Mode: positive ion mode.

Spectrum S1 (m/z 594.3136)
strong (>30%): 120.0807 [C8H10N+] 173.1284 [C8H17N2O2+] 201.1234 [C9H17N2O3+] 235.1075 [C12H15N2O3+] 316.1500 [C13H22N3O6+]
medium (5-30%): 86.0964 [C5H12N+] 87.0554 [C3H7N2O+] 175.0868 [C10H11N2O+] 263.1023 [C13H15N2O4+] 279.1700 [C15H23N2O3+] 394.1971 [C19H28N3O6+] 435.2218 [C18H33N3O9+•] 463.2176 [C22H31N4O7+ loss of C6H13NO2]
weak (<5%): 229.1195
Result: C28H44N5O9+; most likely C28H43N5O9 as [M+H]+. No structure assigned. Estimated probability 1.00. RT = 9.8 min

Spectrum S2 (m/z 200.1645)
strong (>30%): 67.0543 [C5H7+ loss of C6H15NO2] 81.0699 [C6H9+ loss of C5H13NO2] 85.0648 [C5H9O+ loss of C6H13NO] 95.0855 [C7H11+ loss of C4H11NO2] 108.9592 147.1168 [C11H15+ loss of 2 H2O + NH3] 154.9647 165.1274 [C11H17O+ loss of H2O + NH3] 183.1381 [C11H19O2+ loss of NH3]
medium (5-30%): 69.0699 [C5H9+ loss of C6H13NO2] 71.0492 [C4H7O+ loss of C7H15NO] 106.9434 159.0130 187.0192
Result: Tentative composition C11H22NO2+. Estimated probability 0.52. RT = 9.8 min

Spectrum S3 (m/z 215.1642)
strong (>30%): 81.0699 [C6H9+ loss of C6H14O3] 85.0648 [C5H9O+ loss of C7H14O2] 95.0855 [C7H11+ loss of C5H12O3] 147.1168 [C11H15+ loss of CH8O3] 165.1273 [C11H17O+ loss of CH6O2]
medium (5-30%): 67.0543 [C5H7+ loss of C7H16O3] 69.0699 [C5H9+ loss of C7H14O3] 71.0492 [C4H7O+ loss of C8H16O2] 119.0857 [C9H11+ loss of C3H12O3] 123.1166 [C9H15+ loss of C3H8O3] 132.9026 182.9031 183.1377 [C11H19O2+ loss of CH4O] 201.1497
Result: C12H23O3+; most likely C12H22O3 as [M+H]+. No structure assigned. Estimated probability 0.98. RT = 9.9 min

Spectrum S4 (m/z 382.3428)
strong (>30%): 382.3418 [precursor]
medium (5-30%): 58.0652 [C3H8N+] 84.0806 [C5H10N+] 123.1164 [C9H15+] 226.1795 [C13H24NO2+ loss of C9H20N2] 309.2519
weak (<5%): 77.8875 81.0690 [C6H9+] 243.2075 [C13H27N2O2+ loss of C9H17N] 323.8763 365.3146
Result: C22H44N3O2+; most likely C22H43N3O2 as [M+H]+. No structure assigned. Likely class: Fatty Acyls. Estimated probability 0.99. RT = 9.9 min

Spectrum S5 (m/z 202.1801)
strong (>30%): 83.0855 [C6H11+ loss of C5H13NO2] 149.1323 [C11H17+ loss of 2 H2O + NH3] 167.1429 [C11H19O+ loss of H2O + NH3] 186.0501
medium (5-30%): 69.0699 [C5H9+ loss of C6H15NO2] 93.0698 [C7H9+ loss of C4H15NO2] 97.0649 [C6H9O+ loss of C5H15NO] 107.0854 [C8H11+ loss of C3H13NO2] 111.0802 [C7H11O+ loss of C4H13NO] 121.1010 [C9H13+ loss of C2H11NO2] 125.0052 184.1691 [C11H22NO+ loss of H2O] 188.9976 202.1838
Result: Ion formula C11H24NO2+; adduct and structure open. Estimated probability 1.00. RT = 10.0 min

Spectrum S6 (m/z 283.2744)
strong (>30%): 84.0807 [C5H10N+ loss of C12H25NO] 123.1167 [C9H15+ loss of C8H20N2O] 283.2743 [precursor]
medium (5-30%): 58.0653 [C3H8N+] 144.1384 [C8H18NO+ loss of C9H17N] 210.1857 [C13H24NO+ loss of C4H11N] 266.2470 [C17H32NO+ loss of NH3]
weak (<5%): 81.0699 [C6H9+] 84.9596 159.0149 223.0136 236.9216 251.1267 254.9329
Result: C17H35N2O+; most likely C17H34N2O as [M+H]+. No structure assigned. Estimated probability 0.94. RT = 10.1 min

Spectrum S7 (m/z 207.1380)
strong (>30%): 207.1378 [precursor]
medium (5-30%): 57.0701 [C4H9+ loss of C9H10O2] 85.0648 [C5H9O+ loss of C8H10O] 95.0492 [C6H7O+ loss of C7H12O] 107.0494 [C7H7O+ loss of C6H12O] 121.0647 [C8H9O+ loss of C5H10O] 123.0445 [C7H7O2+ loss of C6H12] 135.0804 [C9H11O+ loss of C4H8O] 149.0960 [C10H13O+ loss of C3H6O] 151.0753 [C9H11O2+ loss of C4H8] 161.0962 [C11H13O+ loss of C2H6O] 163.1119 [C11H15O+ loss of C2H4O] 165.0912 [C10H13O2+ loss of C3H6]
weak (<5%): 123.0800 [C8H11O+ loss of C5H8O]
Result: Ion formula C13H19O2+; adduct and structure open. Estimated probability 1.00. RT = 10.5 min

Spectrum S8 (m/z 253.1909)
strong (>30%): 70.0651 [C4H8N+ loss of C10H17NO2] 116.0704 [C5H10NO2+ loss of C9H15N] 138.1275 [C9H16N+ loss of C5H9NO2] 253.1903 [precursor]
medium (5-30%): 68.0495 [C4H6N+ loss of C10H19NO2] 84.9596 90.9766 98.9840 190.1586 [C13H20N+ loss of CH5NO2] 206.9286 218.1544 [C14H20NO+ loss of H2O + NH3] 224.9369 225.0439 238.9456
Result: Ion formula C14H25N2O2+; adduct and structure open. Likely class: Carboxylic acids and derivatives. Estimated probability 0.94. RT = 10.7 min

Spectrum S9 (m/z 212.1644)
strong (>30%): 149.1322 [C11H17+ loss of CH5NO2] 166.1588 [C11H20N+ loss of CH2O2] 212.1641 [precursor]
medium (5-30%): 69.0698 [C5H9+ loss of C7H13NO2] 81.0699 [C6H9+ loss of C6H13NO2] 83.0854 [C6H11+ loss of C6H11NO2] 93.0697 [C7H9+ loss of C5H13NO2] 97.0647 [C6H9O+ loss of C6H13NO] 107.0855 [C8H11+ loss of C4H11NO2] 111.0803 [C7H11O+ loss of C5H11NO] 159.1166 [C12H15+ loss of 2 H2O + NH3] 167.1415 184.1690 [C11H22NO+ loss of CO] 194.1529 [C12H20NO+ loss of H2O]
Result: Ion formula C12H22NO2+; adduct and structure open. Estimated probability 1.00. RT = 10.7 min

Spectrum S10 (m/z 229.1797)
strong (>30%): 81.0699 [C6H9+ loss of C7H16O3] 95.0855 [C7H11+ loss of C6H14O3] 161.1325 [C12H17+ loss of CH8O3] 179.1426 [C12H19O+ loss of CH6O2]
medium (5-30%): 67.0543 [C5H7+ loss of C8H18O3] 69.0699 [C5H9+ loss of C8H16O3] 83.0854 [C6H11+ loss of C7H14O3] 85.0646 [C5H9O+ loss of C8H16O2] 109.1011 [C8H13+ loss of C5H12O3] 119.0855 [C9H11+ loss of C4H14O3] 132.9026 133.1011 [C10H13+ loss of C3H12O3] 137.1327 [C10H17+ loss of C3H8O3] 197.1526 [C12H21O2+ loss of CH4O]
Result: C13H25O3+; most likely C13H24O3 as [M+H]+. No structure assigned. Estimated probability 0.98. RT = 10.9 min.
Chance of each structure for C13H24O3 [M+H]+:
- methyl 11-oxododecanoate, COC(=O)CCCCCCCCCC(C)=O 34%
- other 66%

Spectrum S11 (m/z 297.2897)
strong (>30%): 84.0808 [C5H10N+] 123.1168 [C9H15+ loss of C9H22N2O] 297.2894 [precursor]
medium (5-30%): 58.0654 [C3H8N+] 84.9594 158.1543 [C9H20NO+ loss of C9H17N] 224.2007 [C14H26NO+ loss of C4H11N] 270.1375 280.2607
weak (<5%): 237.9074 250.8970 253.8637 268.9096 283.0286
Result: C18H37N2O+; most likely C18H36N2O as [M+H]+. No structure assigned. Likely class: Fatty Acyls. Estimated probability 0.97. RT = 11.0 min.
Chance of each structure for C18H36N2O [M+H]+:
- N-(2,2,6,6-tetramethylpiperidin-4-yl)nonanamide, CCCCCCCCC(=O)NC1CC(C)(C)NC(C)(C)C1 46%
- other 54%

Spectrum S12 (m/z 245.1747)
strong (>30%): 135.1167 [C10H15+ loss of C3H10O4] 153.1273 [C10H17O+ loss of C3H8O3] 183.9120 231.1588 [C12H23O4+ loss of CH2]
medium (5-30%): 69.0700 [C5H9+ loss of C8H16O4] 97.0647 [C6H9O+ loss of C7H16O3] 107.0852 [C8H11+ loss of C5H14O4] 163.1118 [C11H15O+ loss of C2H10O3] 185.1541 [C11H21O2+ loss of C2H4O2] 199.0638 201.9226 213.9588 217.0741 217.9540
Result: C13H25O4+; most likely C13H24O4 as [M+H]+. No structure assigned. Likely class: Fatty Acyls. Estimated probability 0.96. RT = 11.2 min.
Chance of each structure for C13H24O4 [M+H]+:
- Dimethyl undecanedioate, COC(=O)CCCCCCCCCC(=O)OC 14%
- 12-methoxy-12-oxododecanoic acid, COC(=O)CCCCCCCCCCC(=O)O 4%
- other 82%

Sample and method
Organism or sample type: Mus musculus
Instrument: Q Exactive HF
Material: pancreatic islets
Data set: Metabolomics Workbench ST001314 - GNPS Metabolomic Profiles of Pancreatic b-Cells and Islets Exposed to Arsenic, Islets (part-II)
